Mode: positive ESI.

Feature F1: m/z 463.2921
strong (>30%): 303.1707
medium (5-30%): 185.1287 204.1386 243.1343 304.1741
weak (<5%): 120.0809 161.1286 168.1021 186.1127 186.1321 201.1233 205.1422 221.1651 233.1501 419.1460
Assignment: Likely formula C24H38N4O5 ([M+H]+, ion C24H39N4O5+). tR 218 s.
Fragment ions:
  303.1707 C17H23N2O3+
  243.1343 C11H19N2O4+
  204.1386 C13H18NO+
  185.1287 C9H17N2O2+
Possible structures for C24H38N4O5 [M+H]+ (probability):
  CC(=O)NCCCCCN(O)C(=O)CCC(=O)NCCCCCNC(=O)Cc1ccccc1 (in silico): 10%
  CC(=O)N(O)CCCCCNC(=O)CCC(=O)N(O)CCCCc1cccc(CC2CC2)n1: 9%
  not listed: 81%

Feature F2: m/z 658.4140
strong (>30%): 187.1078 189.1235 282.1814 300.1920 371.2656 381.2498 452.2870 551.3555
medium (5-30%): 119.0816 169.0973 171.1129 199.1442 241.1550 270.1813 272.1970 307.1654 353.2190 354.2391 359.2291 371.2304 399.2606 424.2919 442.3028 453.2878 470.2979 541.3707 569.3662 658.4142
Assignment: Likely formula C30H55N7O9 ([M+H]+, ion C30H56N7O9+). Likely class: Carboxylic acids and derivatives. tR 221 s.
Fragment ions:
  658.4142 C30H56N7O9+ (precursor)
  569.3662 C27H49N6O7+ (C3H7NO2 lost)
  551.3555 C27H47N6O6+
  541.3707 C26H49N6O6+
  470.2979 C22H40N5O6+
  371.2656 C18H35N4O4+
  359.2291 C16H31N4O5+
  353.2190 C17H29N4O4+
  282.1814 C14H24N3O3+
  272.1970 C13H26N3O3+
  270.1813 C13H24N3O3+
  241.1550 C12H21N2O3+
  199.1442 C10H19N2O2+
  189.1235 C8H17N2O3+
  187.1078 C8H15N2O3+
  171.1129 C8H15N2O2+
  169.0973 C8H13N2O2+
  119.0816 C4H11N2O2+

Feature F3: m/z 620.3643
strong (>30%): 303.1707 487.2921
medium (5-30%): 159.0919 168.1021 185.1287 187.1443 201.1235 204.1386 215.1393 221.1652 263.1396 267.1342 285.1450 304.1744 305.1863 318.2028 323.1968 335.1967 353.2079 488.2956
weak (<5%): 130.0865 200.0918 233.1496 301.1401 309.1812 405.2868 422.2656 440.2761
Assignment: Likely formula C31H49N5O8 ([M+H]+, ion C31H50N5O8+). tR 222 s.
Fragment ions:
  487.2921 C26H39N4O5+
  422.2656 C22H36N3O5+
  353.2079 C18H29N2O5+
  335.1967 C18H27N2O4+
  323.1968 C17H27N2O4+
  318.2028 C14H28N3O5+
  305.1863 C17H25N2O3+
  303.1707 C17H23N2O3+
  285.1450 C13H21N2O5+
  267.1342 C13H19N2O4+
  263.1396 C14H19N2O3+
  233.1496 C10H21N2O4+
  221.1652 C13H21N2O+
  215.1393 C10H19N2O3+
  204.1386 C13H18NO+
  200.0918 C9H14NO4+
  187.1443 C9H19N2O2+
  185.1287 C9H17N2O2+
  168.1021 C9H14NO2+
  159.0919 C10H11N2+

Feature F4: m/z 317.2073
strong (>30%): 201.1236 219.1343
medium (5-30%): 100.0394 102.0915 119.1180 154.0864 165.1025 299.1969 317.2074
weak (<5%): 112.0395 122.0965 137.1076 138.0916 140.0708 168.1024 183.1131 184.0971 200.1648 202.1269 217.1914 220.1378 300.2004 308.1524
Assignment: Likely formula C15H28N2O5 ([M+H]+, ion C15H29N2O5+). Likely class: Fatty Acyls. tR 225 s.
Fragment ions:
  317.2074 C15H29N2O5+ (precursor)
  299.1969 C15H27N2O4+ (H2O lost)
  219.1343 C9H19N2O4+ (C6H10O lost)
  217.1914 C11H25N2O2+
  183.1131 C9H15N2O2+
  165.1025 C9H13N2O+
  154.0864 C8H12NO2+
  119.1180 C5H15N2O+
  102.0915 C5H12NO+
  100.0394 C4H6NO2+

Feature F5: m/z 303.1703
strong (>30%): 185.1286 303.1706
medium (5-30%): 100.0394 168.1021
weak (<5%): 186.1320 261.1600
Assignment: The ion is C17H23N2O3+. Likely class: Benzene and substituted derivatives. Possibly formed in the source. tR 226 s.
Fragment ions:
  303.1706 C17H23N2O3+ (precursor)
  185.1286 C9H17N2O2+
  168.1021 C9H14NO2+
  100.0394 C4H6NO2+

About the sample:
Organism: Streptomyces sp.
Mass spectrometer: Q Exactive
Extract: methanol
Time: 14 days
Method: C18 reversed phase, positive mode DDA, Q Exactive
Medium: ISP-2 agar
Material: culture extract
Title: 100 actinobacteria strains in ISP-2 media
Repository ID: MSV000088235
